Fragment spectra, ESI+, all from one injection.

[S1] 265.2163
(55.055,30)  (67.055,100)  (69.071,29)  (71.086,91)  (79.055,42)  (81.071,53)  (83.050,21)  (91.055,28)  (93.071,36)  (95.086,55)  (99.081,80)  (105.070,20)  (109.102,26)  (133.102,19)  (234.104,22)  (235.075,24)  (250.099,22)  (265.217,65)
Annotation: Composition C17H29O2+; not identified further. (p = 0.98). Collision energy 27.5.
Annotated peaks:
- 55.055 C4H7+
- 67.055 C5H7+
- 69.071 C5H9+
- 71.086 C5H11+
- 79.055 C6H7+
- 81.071 C6H9+
- 83.050 C5H7O+
- 91.055 C7H7+
- 93.071 C7H9+
- 95.086 C7H11+
- 99.081 C6H11O+
- 105.070 C8H9+
- 109.102 C8H13+
- 133.102 C10H13+
- 265.217 C17H29O2+ (precursor)

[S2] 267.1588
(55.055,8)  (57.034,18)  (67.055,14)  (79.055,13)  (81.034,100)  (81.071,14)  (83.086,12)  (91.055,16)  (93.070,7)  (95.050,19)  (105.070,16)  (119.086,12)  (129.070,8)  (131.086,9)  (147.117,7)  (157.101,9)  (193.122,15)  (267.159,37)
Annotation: Composition C15H23O4+; not identified further. (p = 0.99). Collision energy 27.5.
Annotated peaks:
- 55.055 C4H7+
- 57.034 C3H5O+
- 67.055 C5H7+
- 79.055 C6H7+
- 81.034 C5H5O+
- 81.071 C6H9+
- 83.086 C6H11+
- 91.055 C7H7+
- 93.070 C7H9+
- 95.050 C6H7O+
- 105.070 C8H9+
- 119.086 C9H11+
- 129.070 C10H9+
- 131.086 C10H11+
- 147.117 C11H15+
- 157.101 C12H13+
- 193.122 C12H17O2+ (loss of C3H6O2)
- 267.159 C15H23O4+ (precursor)

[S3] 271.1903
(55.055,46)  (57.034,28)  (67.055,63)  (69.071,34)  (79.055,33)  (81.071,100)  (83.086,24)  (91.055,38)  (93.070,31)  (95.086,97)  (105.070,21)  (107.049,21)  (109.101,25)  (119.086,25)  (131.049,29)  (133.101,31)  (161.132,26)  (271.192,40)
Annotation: Composition C15H27O4+; not identified further. (p = 1.00). Collision energy 27.5.
Annotated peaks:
- 55.055 C4H7+
- 57.034 C3H5O+
- 67.055 C5H7+
- 69.071 C5H9+
- 79.055 C6H7+
- 81.071 C6H9+
- 83.086 C6H11+
- 91.055 C7H7+
- 93.070 C7H9+
- 95.086 C7H11+
- 105.070 C8H9+
- 107.049 C7H7O+
- 109.101 C8H13+
- 119.086 C9H11+
- 131.049 C9H7O+
- 133.101 C10H13+
- 161.132 C12H17+
- 271.192 C15H27O4+ (precursor)

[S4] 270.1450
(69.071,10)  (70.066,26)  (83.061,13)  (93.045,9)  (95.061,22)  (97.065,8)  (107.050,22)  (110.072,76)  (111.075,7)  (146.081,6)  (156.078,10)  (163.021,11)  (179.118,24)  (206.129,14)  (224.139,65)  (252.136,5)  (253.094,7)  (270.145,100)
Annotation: C12H20N3O4+; most likely C12H19N3O4 as [M+H]+. No structure assigned. Likely class: Carboxylic acids and derivatives. (p = 0.96). Collision energy 27.5.
Annotated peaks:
- 69.071 C5H9+
- 70.066 C4H8N+
- 83.061 C4H7N2+
- 93.045 C5H5N2+
- 95.061 C5H7N2+
- 97.065 C6H9O+
- 107.050 C7H7O+
- 110.072 C5H8N3+
- 146.081 C6H12NO3+
- 156.078 C6H10N3O2+
- 179.118 C10H15N2O+ (loss of C2H5NO3)
- 206.129 C11H16N3O+ (loss of CH2O2 + H2O)
- 224.139 C11H18N3O2+ (loss of CH2O2)
- 252.136 C12H18N3O3+ (loss of H2O)
- 270.145 C12H20N3O4+ (precursor)

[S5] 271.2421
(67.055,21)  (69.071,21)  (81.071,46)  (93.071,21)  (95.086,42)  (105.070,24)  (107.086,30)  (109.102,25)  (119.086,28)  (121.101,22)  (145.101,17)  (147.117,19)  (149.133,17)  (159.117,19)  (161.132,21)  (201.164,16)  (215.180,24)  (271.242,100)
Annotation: Composition C20H31+; not identified further. (p = 1.00). Collision energy 27.5.
Annotated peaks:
- 67.055 C5H7+
- 69.071 C5H9+
- 81.071 C6H9+
- 93.071 C7H9+
- 95.086 C7H11+
- 105.070 C8H9+
- 107.086 C8H11+
- 109.102 C8H13+
- 119.086 C9H11+
- 121.101 C9H13+
- 145.101 C11H13+
- 147.117 C11H15+
- 149.133 C11H17+
- 159.117 C12H15+
- 161.132 C12H17+
- 201.164 C15H21+ (loss of C5H10)
- 215.180 C16H23+ (loss of C4H8)
- 271.242 C20H31+ (precursor)

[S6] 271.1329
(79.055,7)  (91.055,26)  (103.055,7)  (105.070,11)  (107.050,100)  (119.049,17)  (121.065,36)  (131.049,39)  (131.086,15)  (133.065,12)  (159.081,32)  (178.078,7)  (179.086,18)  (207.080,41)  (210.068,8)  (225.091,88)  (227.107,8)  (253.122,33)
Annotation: Composition C17H19O3+; not identified further. (p = 1.00). Collision energy 27.5.
Annotated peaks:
- 79.055 C6H7+
- 91.055 C7H7+
- 103.055 C8H7+
- 105.070 C8H9+
- 107.050 C7H7O+
- 119.049 C8H7O+
- 121.065 C8H9O+
- 131.049 C9H7O+
- 131.086 C10H11+
- 133.065 C9H9O+
- 159.081 C11H11O+
- 179.086 C14H11+ (loss of C3H8O3)
- 207.080 C15H11O+ (loss of C2H8O2)
- 225.091 C15H13O2+ (loss of C2H6O)
- 227.107 C15H15O2+ (loss of C2H4O)
- 253.122 C17H17O2+ (loss of H2O)

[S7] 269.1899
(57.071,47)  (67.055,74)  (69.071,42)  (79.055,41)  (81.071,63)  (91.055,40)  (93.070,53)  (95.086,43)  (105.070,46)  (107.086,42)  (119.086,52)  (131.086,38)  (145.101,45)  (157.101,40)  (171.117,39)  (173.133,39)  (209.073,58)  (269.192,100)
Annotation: Composition C19H25O+; not identified further. (p = 1.00). Collision energy 27.5.
Annotated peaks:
- 57.071 C4H9+
- 67.055 C5H7+
- 69.071 C5H9+
- 79.055 C6H7+
- 81.071 C6H9+
- 91.055 C7H7+
- 93.070 C7H9+
- 95.086 C7H11+
- 105.070 C8H9+
- 107.086 C8H11+
- 119.086 C9H11+
- 131.086 C10H11+
- 145.101 C11H13+
- 157.101 C12H13+
- 171.117 C13H15+ (loss of C6H10O)
- 173.133 C13H17+ (loss of C6H8O)
- 269.192 C19H25O+ (precursor)

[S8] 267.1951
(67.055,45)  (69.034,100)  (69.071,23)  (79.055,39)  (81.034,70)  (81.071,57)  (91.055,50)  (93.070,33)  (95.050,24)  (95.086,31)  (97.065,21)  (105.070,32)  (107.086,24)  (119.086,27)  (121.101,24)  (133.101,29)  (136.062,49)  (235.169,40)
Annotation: C16H27O3+; most likely C16H26O3 as [M+H]+. No structure assigned. (p = 0.92). Collision energy 27.5.
Annotated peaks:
- 67.055 C5H7+
- 69.034 C4H5O+
- 69.071 C5H9+
- 79.055 C6H7+
- 81.034 C5H5O+
- 81.071 C6H9+
- 91.055 C7H7+
- 93.070 C7H9+
- 95.050 C6H7O+
- 95.086 C7H11+
- 97.065 C6H9O+
- 105.070 C8H9+
- 107.086 C8H11+
- 119.086 C9H11+
- 121.101 C9H13+
- 133.101 C10H13+
- 235.169 C15H23O2+ (loss of CH4O)

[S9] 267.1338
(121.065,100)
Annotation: C13H19N2O4+; most likely C13H18N2O4 as [M+H]+. No structure assigned. Likely class: Carboxylic acids and derivatives. (p = 0.94). Collision energy 27.5.
Annotated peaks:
- 121.065 C8H9O+
Possible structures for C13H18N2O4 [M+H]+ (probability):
- COc1ccccc1CNC(CCC(N)=O)C(=O)O: 30%
- COc1ccccc1CNC(=O)CCC(N)C(=O)O (in silico): 5%
- N5-(4-methoxybenzyl)glutamine, COc1ccc(CNC(=O)CCC(N)C(=O)O)cc1: 3%
- something else: 62%

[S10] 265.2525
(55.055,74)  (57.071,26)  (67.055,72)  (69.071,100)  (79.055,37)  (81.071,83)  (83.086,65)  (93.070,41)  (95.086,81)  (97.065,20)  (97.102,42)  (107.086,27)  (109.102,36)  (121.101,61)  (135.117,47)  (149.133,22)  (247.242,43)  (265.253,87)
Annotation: C18H33O+; most likely C18H34O2 as [M+H-H2O]+. No structure assigned. Likely class: Fatty Acyls. (p = 0.93). Collision energy 27.5.
Annotated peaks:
- 55.055 C4H7+
- 57.071 C4H9+
- 67.055 C5H7+
- 69.071 C5H9+
- 79.055 C6H7+
- 81.071 C6H9+
- 83.086 C6H11+
- 93.070 C7H9+
- 95.086 C7H11+
- 97.065 C6H9O+
- 97.102 C7H13+
- 107.086 C8H11+
- 109.102 C8H13+
- 121.101 C9H13+
- 135.117 C10H15+
- 149.133 C11H17+
- 247.242 C18H31+ (loss of H2O)
- 265.253 C18H33O+ (precursor)

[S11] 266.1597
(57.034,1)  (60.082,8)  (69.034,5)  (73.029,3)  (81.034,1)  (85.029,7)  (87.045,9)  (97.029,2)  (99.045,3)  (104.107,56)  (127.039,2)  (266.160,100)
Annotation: C11H24NO6+; most likely C11H24NO6 as [M]+. No structure assigned. Likely class: Organooxygen compounds. (p = 0.96). Collision energy 27.5.
Annotated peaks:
- 60.082 C3H10N+
- 69.034 C4H5O+
- 73.029 C3H5O2+
- 85.029 C4H5O2+
- 87.045 C4H7O2+
- 99.045 C5H7O2+
- 104.107 C5H14NO+
- 266.160 C11H24NO6+ (precursor)
Possible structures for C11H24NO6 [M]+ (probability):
- C[N+](C)(C)CCOC1OC(CO)C(O)C(O)C1O: 45%
- C[N+](C)(C)CCOCC1OC(O)C(O)C(O)C1O: 19%
- something else: 36%

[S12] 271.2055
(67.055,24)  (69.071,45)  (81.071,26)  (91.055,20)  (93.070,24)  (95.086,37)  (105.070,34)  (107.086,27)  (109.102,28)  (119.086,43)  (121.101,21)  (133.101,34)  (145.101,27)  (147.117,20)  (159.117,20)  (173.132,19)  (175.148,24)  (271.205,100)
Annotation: Composition C19H27O+; not identified further. (p = 1.00). Collision energy 27.5.
Annotated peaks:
- 67.055 C5H7+
- 69.071 C5H9+
- 81.071 C6H9+
- 91.055 C7H7+
- 93.070 C7H9+
- 95.086 C7H11+
- 105.070 C8H9+
- 107.086 C8H11+
- 109.102 C8H13+
- 119.086 C9H11+
- 121.101 C9H13+
- 133.101 C10H13+
- 145.101 C11H13+
- 147.117 C11H15+
- 159.117 C12H15+
- 173.132 C13H17+ (loss of C6H10O)
- 175.148 C13H19+ (loss of C6H8O)
- 271.205 C19H27O+ (precursor)

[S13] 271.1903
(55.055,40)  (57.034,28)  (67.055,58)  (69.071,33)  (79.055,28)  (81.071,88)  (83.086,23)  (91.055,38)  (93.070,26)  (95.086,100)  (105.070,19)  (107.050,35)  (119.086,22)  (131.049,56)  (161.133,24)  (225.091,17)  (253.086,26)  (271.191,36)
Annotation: Composition C15H27O4+; not identified further. (p = 1.00). Collision energy 27.5.
Annotated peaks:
- 55.055 C4H7+
- 57.034 C3H5O+
- 67.055 C5H7+
- 69.071 C5H9+
- 79.055 C6H7+
- 81.071 C6H9+
- 83.086 C6H11+
- 91.055 C7H7+
- 93.070 C7H9+
- 95.086 C7H11+
- 105.070 C8H9+
- 107.050 C7H7O+
- 119.086 C9H11+
- 131.049 C9H7O+
- 161.133 C12H17+
- 271.191 C15H27O4+ (precursor)

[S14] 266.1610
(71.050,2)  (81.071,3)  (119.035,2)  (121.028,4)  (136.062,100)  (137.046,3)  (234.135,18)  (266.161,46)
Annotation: C12H20N5O2+; most likely C12H19N5O2 as [M+H]+. No structure assigned. Likely class: Imidazopyrimidines. (p = 0.99). Collision energy 27.5.
Annotated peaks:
- 136.062 C5H6N5+
- 234.135 C11H16N5O+ (loss of CH4O)
- 266.161 C12H20N5O2+ (precursor)

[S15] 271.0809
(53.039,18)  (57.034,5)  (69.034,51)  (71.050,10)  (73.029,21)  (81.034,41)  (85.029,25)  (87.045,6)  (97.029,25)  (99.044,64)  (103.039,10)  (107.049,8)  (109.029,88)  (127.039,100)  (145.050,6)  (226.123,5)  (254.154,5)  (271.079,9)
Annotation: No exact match. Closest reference: 4,6-O-Benzylidene-D-glucopyranose, OC1OC2COC(c3ccccc3)OC2C(O)C1O ([M+H]+ 269.1020), shifted by +1.9793 (+O -CH2). That gives C12H14O7 ([M+H]+). The scaffold is a hypothesis. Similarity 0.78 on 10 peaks. Collision energy 27.5.
Annotated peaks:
- 57.034 C3H5O+
- 69.034 C4H5O+
- 81.034 C5H5O+
- 85.029 C4H5O2+
- 97.029 C5H5O2+
- 99.044 C5H7O2+
- 107.049 C7H7O+
- 109.029 C6H5O2+
- 127.039 C6H7O3+
- 145.050 C6H9O4+
- 271.079 C12H15O7+ (precursor)

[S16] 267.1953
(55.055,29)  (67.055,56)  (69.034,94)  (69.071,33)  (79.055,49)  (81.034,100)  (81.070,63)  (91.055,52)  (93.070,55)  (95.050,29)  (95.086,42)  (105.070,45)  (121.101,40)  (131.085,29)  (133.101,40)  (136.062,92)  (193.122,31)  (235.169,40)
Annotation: C16H27O3+; most likely C16H26O3 as [M+H]+. No structure assigned. (p = 0.91). Collision energy 27.5.
Annotated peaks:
- 55.055 C4H7+
- 67.055 C5H7+
- 69.034 C4H5O+
- 69.071 C5H9+
- 79.055 C6H7+
- 81.034 C5H5O+
- 81.070 C6H9+
- 91.055 C7H7+
- 93.070 C7H9+
- 95.050 C6H7O+
- 95.086 C7H11+
- 105.070 C8H9+
- 121.101 C9H13+
- 131.085 C10H11+
- 133.101 C10H13+
- 193.122 C12H17O2+ (loss of C4H10O)
- 235.169 C15H23O2+ (loss of CH4O)

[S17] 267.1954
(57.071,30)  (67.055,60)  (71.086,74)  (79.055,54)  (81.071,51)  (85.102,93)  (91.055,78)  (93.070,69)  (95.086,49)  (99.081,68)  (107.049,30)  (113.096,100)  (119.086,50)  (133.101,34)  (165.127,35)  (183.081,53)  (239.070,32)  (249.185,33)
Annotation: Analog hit: FA 18:3;O | [M+H]+ | delta -28.0313 | -C2H4. That gives C16H26O3 ([M+H]+). The link is tentative. Collision energy 27.5.
Annotated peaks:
- 57.071 C4H9+
- 67.055 C5H7+
- 71.086 C5H11+
- 79.055 C6H7+
- 81.071 C6H9+
- 85.102 C6H13+
- 91.055 C7H7+
- 93.070 C7H9+
- 95.086 C7H11+
- 99.081 C6H11O+
- 107.049 C7H7O+
- 113.096 C7H13O+
- 119.086 C9H11+
- 133.101 C10H13+
- 165.127 C11H17O+
- 249.185 C16H25O2+ (loss of H2O)

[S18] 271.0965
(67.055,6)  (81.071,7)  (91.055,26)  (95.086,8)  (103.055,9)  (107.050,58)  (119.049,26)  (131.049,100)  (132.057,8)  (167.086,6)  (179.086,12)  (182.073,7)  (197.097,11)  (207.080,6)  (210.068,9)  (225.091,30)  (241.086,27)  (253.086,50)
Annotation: C16H15O4+; most likely C16H14O4 as [M+H]+. No structure assigned. (p = 0.84). Collision energy 27.5.
Annotated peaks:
- 67.055 C5H7+
- 81.071 C6H9+
- 91.055 C7H7+
- 103.055 C8H7+
- 107.050 C7H7O+
- 119.049 C8H7O+
- 131.049 C9H7O+
- 167.086 C13H11+
- 179.086 C14H11+ (loss of C2H4O4)
- 197.097 C14H13O+ (loss of C2H2O3)
- 225.091 C15H13O2+ (loss of CH2O2)
- 241.086 C15H13O3+ (loss of CH2O)
- 253.086 C16H13O3+ (loss of H2O)
Possible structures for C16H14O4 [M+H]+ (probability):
- O=Cc1ccc2c(c1)C(CO)C(c1ccc(O)cc1)O2 (in silico): 19%
- something else: 81%

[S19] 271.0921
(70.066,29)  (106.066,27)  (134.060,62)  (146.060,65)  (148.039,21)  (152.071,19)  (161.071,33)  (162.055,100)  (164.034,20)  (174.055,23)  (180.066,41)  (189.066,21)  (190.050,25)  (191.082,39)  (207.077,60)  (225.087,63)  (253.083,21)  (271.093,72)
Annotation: C11H15N2O6+; most likely C11H14N2O6 as [M+H]+. No structure assigned. (p = 0.72). Collision energy 27.5.
Annotated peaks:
- 70.066 C4H8N+
- 106.066 C7H8N+
- 134.060 C8H8NO+
- 146.060 C9H8NO+
- 148.039 C8H6NO2+
- 152.071 C8H10NO2+
- 161.071 C9H9N2O+
- 162.055 C9H8NO2+
- 164.034 C8H6NO3+
- 174.055 C10H8NO2+ (loss of CH7NO4)
- 180.066 C9H10NO3+ (loss of C2H5NO3)
- 189.066 C10H9N2O2+ (loss of CH6O4)
- 190.050 C10H8NO3+ (loss of CH7NO3)
- 191.082 C10H11N2O2+ (loss of CH4O4)
- 207.077 C10H11N2O3+ (loss of CH2O2 + H2O)
- 225.087 C10H13N2O4+ (loss of CH2O2)
- 253.083 C11H13N2O5+ (loss of H2O)
- 271.093 C11H15N2O6+ (precursor)

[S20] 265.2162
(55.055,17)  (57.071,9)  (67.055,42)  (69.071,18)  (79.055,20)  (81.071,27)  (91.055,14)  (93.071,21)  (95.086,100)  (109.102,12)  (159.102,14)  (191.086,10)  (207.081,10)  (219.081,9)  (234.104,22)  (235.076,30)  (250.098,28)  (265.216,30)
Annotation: Composition C17H29O2+; not identified further. (p = 1.00). Collision energy 27.5.
Annotated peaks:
- 55.055 C4H7+
- 57.071 C4H9+
- 67.055 C5H7+
- 69.071 C5H9+
- 79.055 C6H7+
- 81.071 C6H9+
- 91.055 C7H7+
- 93.071 C7H9+
- 95.086 C7H11+
- 109.102 C8H13+
- 265.216 C17H29O2+ (precursor)

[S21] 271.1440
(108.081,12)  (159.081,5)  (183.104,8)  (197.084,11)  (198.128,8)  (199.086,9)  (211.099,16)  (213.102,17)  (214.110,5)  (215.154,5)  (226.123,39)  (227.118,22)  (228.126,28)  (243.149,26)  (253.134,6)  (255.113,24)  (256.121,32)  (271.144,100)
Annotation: C16H19N2O2+; most likely C16H18N2O2 as [M+H]+. No structure assigned. (p = 0.91). Collision energy 27.5.
Annotated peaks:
- 108.081 C7H10N+
- 159.081 C11H11O+
- 183.104 C13H13N+•
- 197.084 C13H11NO+•
- 198.128 C14H16N+ (loss of C2H3NO2)
- 199.086 C12H11N2O+ (loss of C4H8O)
- 211.099 C14H13NO+•
- 213.102 C13H13N2O+ (loss of C3H6O)
- 214.110 C13H14N2O+•
- 215.154 C14H19N2+ (loss of C2O2)
- 226.123 C15H16NO+ (loss of CH3NO)
- 227.118 C14H15N2O+ (loss of C2H4O)
- 228.126 C14H16N2O+•
- 243.149 C15H19N2O+ (loss of CO)
- 253.134 C16H17N2O+ (loss of H2O)
- 255.113 C15H15N2O2+ (loss of CH4)
- 256.121 C15H16N2O2+•
- 271.144 C16H19N2O2+ (precursor)

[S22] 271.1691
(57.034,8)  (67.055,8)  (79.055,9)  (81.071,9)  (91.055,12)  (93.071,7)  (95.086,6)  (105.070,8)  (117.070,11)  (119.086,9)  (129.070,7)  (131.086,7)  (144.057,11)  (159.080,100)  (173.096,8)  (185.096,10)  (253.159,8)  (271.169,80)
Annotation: Composition C18H23O2+; not identified further. (p = 1.00). Collision energy 27.5.
Annotated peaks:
- 57.034 C3H5O+
- 67.055 C5H7+
- 79.055 C6H7+
- 81.071 C6H9+
- 91.055 C7H7+
- 93.071 C7H9+
- 95.086 C7H11+
- 105.070 C8H9+
- 117.070 C9H9+
- 119.086 C9H11+
- 129.070 C10H9+
- 131.086 C10H11+
- 144.057 C10H8O+•
- 159.080 C11H11O+
- 173.096 C12H13O+ (loss of C6H10O)
- 185.096 C13H13O+ (loss of C5H10O)
- 253.159 C18H21O+ (loss of H2O)
- 271.169 C18H23O2+ (precursor)

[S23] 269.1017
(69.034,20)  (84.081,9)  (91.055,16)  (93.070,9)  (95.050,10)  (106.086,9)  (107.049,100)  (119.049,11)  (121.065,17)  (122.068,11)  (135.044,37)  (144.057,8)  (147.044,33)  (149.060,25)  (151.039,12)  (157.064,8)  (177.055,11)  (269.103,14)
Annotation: Composition C13H17O6+; not identified further. (p = 0.99). Collision energy 27.5.
Annotated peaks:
- 69.034 C4H5O+
- 91.055 C7H7+
- 93.070 C7H9+
- 95.050 C6H7O+
- 107.049 C7H7O+
- 119.049 C8H7O+
- 121.065 C8H9O+
- 135.044 C8H7O2+
- 147.044 C9H7O2+
- 149.060 C9H9O2+
- 151.039 C8H7O3+
- 157.064 C11H9O+
- 177.055 C10H9O3+ (loss of C3H8O3)
- 269.103 C13H17O6+ (precursor)

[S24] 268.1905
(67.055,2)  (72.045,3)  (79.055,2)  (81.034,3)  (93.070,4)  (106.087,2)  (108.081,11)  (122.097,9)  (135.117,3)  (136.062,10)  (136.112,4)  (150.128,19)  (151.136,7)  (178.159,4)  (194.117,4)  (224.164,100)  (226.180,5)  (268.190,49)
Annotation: Composition C15H26NO3+; not identified further. (p = 0.96). Collision energy 27.5.
Annotated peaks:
- 93.070 C7H9+
- 108.081 C7H10N+
- 122.097 C8H12N+
- 136.112 C9H14N+
- 150.128 C10H16N+
- 224.164 C13H22NO2+ (loss of C2H4O)
- 226.180 C13H24NO2+ (loss of C2H2O)
- 268.190 C15H26NO3+ (precursor)

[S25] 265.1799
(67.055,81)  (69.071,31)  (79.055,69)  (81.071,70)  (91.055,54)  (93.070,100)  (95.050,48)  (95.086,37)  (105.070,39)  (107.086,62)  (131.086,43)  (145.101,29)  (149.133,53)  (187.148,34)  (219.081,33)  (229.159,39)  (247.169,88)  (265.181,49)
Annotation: Composition C16H25O3+; not identified further. (p = 1.00). Collision energy 27.5.
Annotated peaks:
- 67.055 C5H7+
- 69.071 C5H9+
- 79.055 C6H7+
- 81.071 C6H9+
- 91.055 C7H7+
- 93.070 C7H9+
- 95.050 C6H7O+
- 95.086 C7H11+
- 105.070 C8H9+
- 107.086 C8H11+
- 131.086 C10H11+
- 145.101 C11H13+
- 149.133 C11H17+
- 187.148 C14H19+ (loss of C2H6O3)
- 229.159 C16H21O+ (loss of 2 H2O)
- 247.169 C16H23O2+ (loss of H2O)
- 265.181 C16H25O3+ (precursor)

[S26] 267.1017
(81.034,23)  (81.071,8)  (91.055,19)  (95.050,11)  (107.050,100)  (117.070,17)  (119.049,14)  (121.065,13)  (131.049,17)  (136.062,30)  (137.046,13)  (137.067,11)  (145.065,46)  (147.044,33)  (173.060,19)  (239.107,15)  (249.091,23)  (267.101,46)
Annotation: Composition C17H15O3+; not identified further. (p = 1.00). Collision energy 27.5.
Annotated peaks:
- 81.034 C5H5O+
- 81.071 C6H9+
- 91.055 C7H7+
- 95.050 C6H7O+
- 107.050 C7H7O+
- 117.070 C9H9+
- 119.049 C8H7O+
- 121.065 C8H9O+
- 131.049 C9H7O+
- 145.065 C10H9O+
- 147.044 C9H7O2+
- 173.060 C11H9O2+ (loss of C6H6O)
- 239.107 C16H15O2+ (loss of CO)
- 249.091 C17H13O2+ (loss of H2O)
- 267.101 C17H15O3+ (precursor)

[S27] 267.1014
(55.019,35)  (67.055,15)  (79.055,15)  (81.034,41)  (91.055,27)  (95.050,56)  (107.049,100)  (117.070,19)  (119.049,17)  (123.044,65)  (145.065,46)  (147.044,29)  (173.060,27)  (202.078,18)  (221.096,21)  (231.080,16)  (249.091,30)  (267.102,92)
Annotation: Composition C17H15O3+; not identified further. (p = 0.99). Collision energy 27.5.
Annotated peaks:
- 55.019 C3H3O+
- 67.055 C5H7+
- 79.055 C6H7+
- 81.034 C5H5O+
- 91.055 C7H7+
- 95.050 C6H7O+
- 107.049 C7H7O+
- 117.070 C9H9+
- 119.049 C8H7O+
- 123.044 C7H7O2+
- 145.065 C10H9O+
- 147.044 C9H7O2+
- 173.060 C11H9O2+ (loss of C6H6O)
- 202.078 C16H10+•
- 221.096 C16H13O+ (loss of CH2O2)
- 231.080 C17H11O+ (loss of 2 H2O)
- 249.091 C17H13O2+ (loss of H2O)
- 267.102 C17H15O3+ (precursor)

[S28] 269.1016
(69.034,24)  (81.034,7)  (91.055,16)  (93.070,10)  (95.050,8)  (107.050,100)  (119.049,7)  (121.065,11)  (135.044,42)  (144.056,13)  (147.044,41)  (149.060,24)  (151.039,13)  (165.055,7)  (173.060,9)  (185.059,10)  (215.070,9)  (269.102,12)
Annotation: Composition C13H17O6+; not identified further. (p = 0.99). Collision energy 27.5.
Annotated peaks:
- 69.034 C4H5O+
- 81.034 C5H5O+
- 91.055 C7H7+
- 93.070 C7H9+
- 95.050 C6H7O+
- 107.050 C7H7O+
- 119.049 C8H7O+
- 121.065 C8H9O+
- 135.044 C8H7O2+
- 147.044 C9H7O2+
- 149.060 C9H9O2+
- 151.039 C8H7O3+
- 165.055 C9H9O3+
- 173.060 C11H9O2+ (loss of C2H8O4)
- 185.059 C12H9O2+ (loss of CH8O4)
- 215.070 C13H11O3+ (loss of 3 H2O)
- 269.102 C13H17O6+ (precursor)

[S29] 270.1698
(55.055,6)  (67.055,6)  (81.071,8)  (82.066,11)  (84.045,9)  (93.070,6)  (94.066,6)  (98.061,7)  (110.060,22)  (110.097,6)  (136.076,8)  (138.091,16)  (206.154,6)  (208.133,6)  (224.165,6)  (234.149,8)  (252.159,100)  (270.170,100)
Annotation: Composition C14H24NO4+; not identified further. (p = 1.00). Collision energy 27.5.
Annotated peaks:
- 55.055 C4H7+
- 67.055 C5H7+
- 81.071 C6H9+
- 82.066 C5H8N+
- 84.045 C4H6NO+
- 93.070 C7H9+
- 94.066 C6H8N+
- 98.061 C5H8NO+
- 110.060 C6H8NO+
- 110.097 C7H12N+
- 136.076 C8H10NO+
- 138.091 C8H12NO+
- 206.154 C13H20NO+ (loss of CH2O2 + H2O)
- 208.133 C12H18NO2+ (loss of C2H6O2)
- 224.165 C13H22NO2+ (loss of CH2O2)
- 234.149 C14H20NO2+ (loss of 2 H2O)
- 252.159 C14H22NO3+ (loss of H2O)
- 270.170 C14H24NO4+ (precursor)

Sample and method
Source given for the study: Cucurbita moschata
Acquired on: Q Exactive
Data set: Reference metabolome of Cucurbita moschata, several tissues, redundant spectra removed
